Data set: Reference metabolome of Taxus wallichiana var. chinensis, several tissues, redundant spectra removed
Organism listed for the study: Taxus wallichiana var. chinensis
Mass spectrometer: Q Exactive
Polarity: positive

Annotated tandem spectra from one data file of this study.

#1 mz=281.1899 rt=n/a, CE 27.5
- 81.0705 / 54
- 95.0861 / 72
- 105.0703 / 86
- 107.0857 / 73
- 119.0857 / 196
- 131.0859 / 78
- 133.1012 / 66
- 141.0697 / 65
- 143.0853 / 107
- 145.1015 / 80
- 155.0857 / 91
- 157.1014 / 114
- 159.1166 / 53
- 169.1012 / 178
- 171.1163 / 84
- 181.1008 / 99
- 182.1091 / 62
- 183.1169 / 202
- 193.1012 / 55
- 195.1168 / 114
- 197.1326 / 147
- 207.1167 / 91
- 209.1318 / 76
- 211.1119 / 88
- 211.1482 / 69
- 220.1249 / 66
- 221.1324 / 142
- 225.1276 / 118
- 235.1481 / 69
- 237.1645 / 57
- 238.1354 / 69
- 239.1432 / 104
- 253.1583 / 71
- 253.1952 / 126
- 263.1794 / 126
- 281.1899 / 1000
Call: The ion is C20H25O+.
Peak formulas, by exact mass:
81.0705 C6H9+
95.0861 C7H11+
105.0703 C8H9+
107.0857 C8H11+
119.0857 C9H11+
131.0859 C10H11+
133.1012 C10H13+
141.0697 C11H9+
143.0853 C11H11+
145.1015 C11H13+
155.0857 C12H11+
157.1014 C12H13+
159.1166 C12H15+
169.1012 C13H13+
171.1163 C13H15+
181.1008 C14H13+
182.1091 C14H14+•
183.1169 C14H15+ (C6H10O lost)
193.1012 C15H13+ (C5H12O lost)
195.1168 C15H15+ (C5H10O lost)
197.1326 C15H17+ (C5H8O lost)
207.1167 C16H15+ (C4H10O lost)
209.1318 C16H17+ (C4H8O lost)
211.1119 C15H15O+ (C5H10 lost)
211.1482 C16H19+ (C4H6O lost)
220.1249 C17H16+•
221.1324 C17H17+ (C3H8O lost)
225.1276 C16H17O+ (C4H8 lost)
235.1481 C18H19+ (C2H6O lost)
237.1645 C18H21+ (C2H4O lost)
238.1354 C17H18O+•
239.1432 C17H19O+ (C3H6 lost)
253.1583 C18H21O+ (C2H4 lost)
253.1952 C19H25+ (CO lost)
263.1794 C20H23+ (H2O lost)
281.1899 precursor

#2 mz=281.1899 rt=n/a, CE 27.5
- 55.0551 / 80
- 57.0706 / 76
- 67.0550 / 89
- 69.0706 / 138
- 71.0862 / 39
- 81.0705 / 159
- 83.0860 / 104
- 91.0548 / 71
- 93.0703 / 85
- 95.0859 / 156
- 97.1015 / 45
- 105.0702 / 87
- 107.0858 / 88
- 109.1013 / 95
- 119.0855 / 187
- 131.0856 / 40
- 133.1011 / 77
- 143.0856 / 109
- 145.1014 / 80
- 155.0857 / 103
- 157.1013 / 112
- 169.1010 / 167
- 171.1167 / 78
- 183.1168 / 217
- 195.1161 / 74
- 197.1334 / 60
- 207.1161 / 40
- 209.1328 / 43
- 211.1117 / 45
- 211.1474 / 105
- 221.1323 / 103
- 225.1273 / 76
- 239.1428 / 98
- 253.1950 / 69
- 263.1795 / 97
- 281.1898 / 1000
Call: The ion is C20H25O+.
Peak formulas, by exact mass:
55.0551 C4H7+
57.0706 C4H9+
67.0550 C5H7+
69.0706 C5H9+
71.0862 C5H11+
81.0705 C6H9+
83.0860 C6H11+
91.0548 C7H7+
93.0703 C7H9+
95.0859 C7H11+
97.1015 C7H13+
105.0702 C8H9+
107.0858 C8H11+
109.1013 C8H13+
119.0855 C9H11+
131.0856 C10H11+
133.1011 C10H13+
143.0856 C11H11+
145.1014 C11H13+
155.0857 C12H11+
157.1013 C12H13+
169.1010 C13H13+
171.1167 C13H15+
183.1168 C14H15+ (C6H10O lost)
195.1161 C15H15+ (C5H10O lost)
197.1334 C15H17+ (C5H8O lost)
207.1161 C16H15+ (C4H10O lost)
209.1328 C16H17+ (C4H8O lost)
211.1117 C15H15O+ (C5H10 lost)
211.1474 C16H19+ (C4H6O lost)
221.1323 C17H17+ (C3H8O lost)
225.1273 C16H17O+ (C4H8 lost)
239.1428 C17H19O+ (C3H6 lost)
253.1950 C19H25+ (CO lost)
263.1795 C20H23+ (H2O lost)
281.1898 precursor

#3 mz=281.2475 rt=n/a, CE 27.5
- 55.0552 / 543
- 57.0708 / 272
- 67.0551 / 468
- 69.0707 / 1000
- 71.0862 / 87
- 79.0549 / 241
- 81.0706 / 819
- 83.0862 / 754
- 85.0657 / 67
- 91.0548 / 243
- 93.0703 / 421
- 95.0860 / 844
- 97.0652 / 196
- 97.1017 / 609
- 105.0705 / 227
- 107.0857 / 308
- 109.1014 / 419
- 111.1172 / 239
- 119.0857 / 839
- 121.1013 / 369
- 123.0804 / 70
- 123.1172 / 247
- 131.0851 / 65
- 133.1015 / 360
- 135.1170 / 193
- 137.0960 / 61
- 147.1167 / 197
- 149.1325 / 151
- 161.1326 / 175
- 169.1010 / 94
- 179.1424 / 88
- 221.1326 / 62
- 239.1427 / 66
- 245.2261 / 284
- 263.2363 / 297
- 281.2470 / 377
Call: The ion is C18H33O2+. Likely class: Fatty Acyls.
Peak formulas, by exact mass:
55.0552 C4H7+
57.0708 C4H9+
67.0551 C5H7+
69.0707 C5H9+
71.0862 C5H11+
79.0549 C6H7+
81.0706 C6H9+
83.0862 C6H11+
85.0657 C5H9O+
91.0548 C7H7+
93.0703 C7H9+
95.0860 C7H11+
97.0652 C6H9O+
97.1017 C7H13+
105.0705 C8H9+
107.0857 C8H11+
109.1014 C8H13+
111.1172 C8H15+
119.0857 C9H11+
121.1013 C9H13+
123.0804 C8H11O+
123.1172 C9H15+
131.0851 C10H11+
133.1015 C10H13+
135.1170 C10H15+
137.0960 C9H13O+
147.1167 C11H15+
149.1325 C11H17+
179.1424 C12H19O+
245.2261 C18H29+ (2 H2O lost)
263.2363 C18H31O+ (H2O lost)
281.2470 precursor

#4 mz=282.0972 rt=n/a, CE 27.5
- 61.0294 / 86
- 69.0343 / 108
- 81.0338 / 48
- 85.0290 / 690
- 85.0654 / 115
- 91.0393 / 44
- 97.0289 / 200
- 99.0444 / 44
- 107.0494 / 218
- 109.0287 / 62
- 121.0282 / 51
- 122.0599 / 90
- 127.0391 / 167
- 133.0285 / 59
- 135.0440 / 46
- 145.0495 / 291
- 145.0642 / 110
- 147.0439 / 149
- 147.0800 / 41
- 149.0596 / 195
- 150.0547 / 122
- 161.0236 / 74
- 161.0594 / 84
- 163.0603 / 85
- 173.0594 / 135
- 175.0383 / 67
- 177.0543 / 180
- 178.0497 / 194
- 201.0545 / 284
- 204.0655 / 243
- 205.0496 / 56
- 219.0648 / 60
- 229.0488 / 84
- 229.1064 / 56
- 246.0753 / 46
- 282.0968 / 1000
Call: The ion is C13H16NO6+.
Peak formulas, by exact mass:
61.0294 C2H5O2+
69.0343 C4H5O+
81.0338 C5H5O+
85.0290 C4H5O2+
85.0654 C5H9O+
91.0393 C3H7O3+
97.0289 C5H5O2+
99.0444 C5H7O2+
107.0494 C7H7O+
109.0287 C6H5O2+
121.0282 C7H5O2+
122.0599 C7H8NO+
127.0391 C6H7O3+
133.0285 C8H5O2+
135.0440 C8H7O2+
145.0495 C6H9O4+
145.0642 C10H9O+
147.0439 C9H7O2+
147.0800 C10H11O+
149.0596 C9H9O2+
150.0547 C8H8NO2+
161.0236 C9H5O3+
161.0594 C10H9O2+
163.0603 C6H11O5+
173.0594 C11H9O2+
175.0383 C10H7O3+
177.0543 C10H9O3+
178.0497 C9H8NO3+
201.0545 C12H9O3+ (CH7NO3 lost)
204.0655 C11H10NO3+ (C2H6O3 lost)
205.0496 C11H9O4+ (C2H7NO2 lost)
219.0648 C12H11O4+ (CH5NO2 lost)
229.0488 C13H9O4+ (2 H2O + NH3 lost)
282.0968 precursor

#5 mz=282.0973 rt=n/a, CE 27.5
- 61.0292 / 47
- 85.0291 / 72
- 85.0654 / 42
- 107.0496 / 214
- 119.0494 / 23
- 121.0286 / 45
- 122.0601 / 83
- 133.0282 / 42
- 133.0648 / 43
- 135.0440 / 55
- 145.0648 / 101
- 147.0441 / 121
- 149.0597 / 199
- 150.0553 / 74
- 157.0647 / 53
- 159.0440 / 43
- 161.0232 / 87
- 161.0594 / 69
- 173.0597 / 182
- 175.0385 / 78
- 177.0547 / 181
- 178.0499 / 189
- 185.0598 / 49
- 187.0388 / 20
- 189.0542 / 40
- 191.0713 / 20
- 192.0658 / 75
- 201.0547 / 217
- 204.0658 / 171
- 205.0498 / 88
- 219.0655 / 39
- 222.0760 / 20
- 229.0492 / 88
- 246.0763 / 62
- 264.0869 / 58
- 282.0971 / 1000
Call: The ion is C13H16NO6+.
Peak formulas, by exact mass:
61.0292 C2H5O2+
85.0291 C4H5O2+
85.0654 C5H9O+
107.0496 C7H7O+
119.0494 C8H7O+
121.0286 C7H5O2+
122.0601 C7H8NO+
133.0282 C8H5O2+
133.0648 C9H9O+
135.0440 C8H7O2+
145.0648 C10H9O+
147.0441 C9H7O2+
149.0597 C9H9O2+
150.0553 C8H8NO2+
157.0647 C11H9O+
159.0440 C10H7O2+
161.0232 C9H5O3+
161.0594 C10H9O2+
173.0597 C11H9O2+
175.0385 C10H7O3+
177.0547 C10H9O3+
178.0499 C9H8NO3+
185.0598 C12H9O2+ (CH7NO4 lost)
187.0388 C11H7O3+ (C2H9NO3 lost)
189.0542 C11H9O3+ (C2H7NO3 lost)
191.0713 C11H11O3+ (C2H5NO3 lost)
192.0658 C10H10NO3+ (C3H6O3 lost)
201.0547 C12H9O3+ (CH7NO3 lost)
204.0658 C11H10NO3+ (C2H6O3 lost)
205.0498 C11H9O4+ (C2H7NO2 lost)
219.0655 C12H11O4+ (CH5NO2 lost)
222.0760 C11H12NO4+ (C2H4O2 lost)
229.0492 C13H9O4+ (2 H2O + NH3 lost)
246.0763 C13H12NO4+ (2 H2O lost)
264.0869 C13H14NO5+ (H2O lost)
282.0971 precursor

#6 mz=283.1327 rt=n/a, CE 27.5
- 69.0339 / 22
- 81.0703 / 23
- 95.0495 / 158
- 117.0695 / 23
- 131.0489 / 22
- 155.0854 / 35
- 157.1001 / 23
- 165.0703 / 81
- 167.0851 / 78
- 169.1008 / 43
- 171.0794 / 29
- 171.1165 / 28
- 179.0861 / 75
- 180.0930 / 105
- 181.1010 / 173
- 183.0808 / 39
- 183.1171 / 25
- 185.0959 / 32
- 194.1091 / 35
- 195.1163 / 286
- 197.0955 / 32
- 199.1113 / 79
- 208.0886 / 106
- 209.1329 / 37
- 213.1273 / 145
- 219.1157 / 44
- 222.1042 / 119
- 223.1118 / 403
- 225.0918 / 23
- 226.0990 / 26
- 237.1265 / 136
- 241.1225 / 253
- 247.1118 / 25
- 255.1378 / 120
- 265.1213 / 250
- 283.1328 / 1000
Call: The ion is C18H19O3+.
Peak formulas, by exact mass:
69.0339 C4H5O+
81.0703 C6H9+
95.0495 C6H7O+
117.0695 C9H9+
131.0489 C9H7O+
155.0854 C12H11+
165.0703 C13H9+
167.0851 C13H11+
169.1008 C13H13+
171.1165 C13H15+
179.0861 C14H11+
180.0930 C14H12+•
181.1010 C14H13+
183.0808 C13H11O+
183.1171 C14H15+
185.0959 C13H13O+ (C5H6O2 lost)
195.1163 C15H15+ (C3H4O3 lost)
197.0955 C14H13O+ (C4H6O2 lost)
199.1113 C14H15O+ (C4H4O2 lost)
208.0886 C15H12O+•
209.1329 C16H17+ (C2H2O3 lost)
213.1273 C15H17O+ (C3H2O2 lost)
222.1042 C16H14O+•
223.1118 C16H15O+ (C2H4O2 lost)
225.0918 C15H13O2+ (C3H6O lost)
241.1225 C16H17O2+ (C2H2O lost)
247.1118 C18H15O+ (2 H2O lost)
255.1378 C17H19O2+ (CO lost)
283.1328 precursor

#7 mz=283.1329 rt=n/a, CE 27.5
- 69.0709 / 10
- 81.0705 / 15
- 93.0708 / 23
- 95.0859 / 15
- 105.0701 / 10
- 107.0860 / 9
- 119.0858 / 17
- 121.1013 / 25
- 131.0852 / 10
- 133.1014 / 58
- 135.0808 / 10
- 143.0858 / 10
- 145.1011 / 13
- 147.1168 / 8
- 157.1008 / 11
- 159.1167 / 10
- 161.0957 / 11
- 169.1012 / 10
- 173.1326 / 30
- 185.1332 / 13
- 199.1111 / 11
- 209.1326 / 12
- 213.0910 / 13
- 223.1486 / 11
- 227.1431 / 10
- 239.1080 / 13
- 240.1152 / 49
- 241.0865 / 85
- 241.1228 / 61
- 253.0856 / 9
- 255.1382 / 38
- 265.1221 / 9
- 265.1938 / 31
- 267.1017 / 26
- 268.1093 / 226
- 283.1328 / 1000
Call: The ion is C18H19O3+.
Peak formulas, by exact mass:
69.0709 C5H9+
81.0705 C6H9+
93.0708 C7H9+
95.0859 C7H11+
105.0701 C8H9+
119.0858 C9H11+
121.1013 C9H13+
131.0852 C10H11+
133.1014 C10H13+
135.0808 C9H11O+
143.0858 C11H11+
145.1011 C11H13+
157.1008 C12H13+
159.1167 C12H15+
161.0957 C11H13O+
169.1012 C13H13+
185.1332 C14H17+ (C4H2O3 lost)
199.1111 C14H15O+ (C4H4O2 lost)
209.1326 C16H17+ (C2H2O3 lost)
213.0910 C14H13O2+ (C4H6O lost)
227.1431 C16H19O+ (C2O2 lost)
240.1152 C16H16O2+•
241.0865 C15H13O3+ (C3H6 lost)
241.1228 C16H17O2+ (C2H2O lost)
255.1382 C17H19O2+ (CO lost)
267.1017 C17H15O3+ (CH4 lost)
268.1093 C17H16O3+•
283.1328 precursor

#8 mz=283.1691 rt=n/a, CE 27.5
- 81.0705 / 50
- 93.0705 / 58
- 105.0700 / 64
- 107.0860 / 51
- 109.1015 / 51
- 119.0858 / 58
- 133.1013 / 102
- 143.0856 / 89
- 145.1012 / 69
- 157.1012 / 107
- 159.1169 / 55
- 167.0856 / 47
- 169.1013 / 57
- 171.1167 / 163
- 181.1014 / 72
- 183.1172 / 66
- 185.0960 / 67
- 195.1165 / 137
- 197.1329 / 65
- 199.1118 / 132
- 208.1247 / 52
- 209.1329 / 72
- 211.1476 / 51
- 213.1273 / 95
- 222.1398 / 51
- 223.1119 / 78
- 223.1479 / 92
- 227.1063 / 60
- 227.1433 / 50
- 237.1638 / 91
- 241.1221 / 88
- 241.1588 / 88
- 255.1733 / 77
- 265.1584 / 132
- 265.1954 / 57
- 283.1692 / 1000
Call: The ion is C19H23O2+.
Peak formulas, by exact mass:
81.0705 C6H9+
93.0705 C7H9+
105.0700 C8H9+
107.0860 C8H11+
109.1015 C8H13+
119.0858 C9H11+
133.1013 C10H13+
143.0856 C11H11+
145.1012 C11H13+
157.1012 C12H13+
159.1169 C12H15+
167.0856 C13H11+
169.1013 C13H13+
171.1167 C13H15+
181.1014 C14H13+
183.1172 C14H15+
185.0960 C13H13O+ (C6H10O lost)
195.1165 C15H15+ (C4H8O2 lost)
197.1329 C15H17+ (C4H6O2 lost)
199.1118 C14H15O+ (C5H8O lost)
208.1247 C16H16+•
209.1329 C16H17+ (C3H6O2 lost)
211.1476 C16H19+ (C3H4O2 lost)
213.1273 C15H17O+ (C4H6O lost)
222.1398 C17H18+•
223.1119 C16H15O+ (C3H8O lost)
223.1479 C17H19+ (C2H4O2 lost)
227.1063 C15H15O2+ (C4H8 lost)
227.1433 C16H19O+ (C3H4O lost)
237.1638 C18H21+ (CH2O2 lost)
241.1221 C16H17O2+ (C3H6 lost)
241.1588 C17H21O+ (C2H2O lost)
265.1584 C19H21O+ (H2O lost)
283.1692 precursor
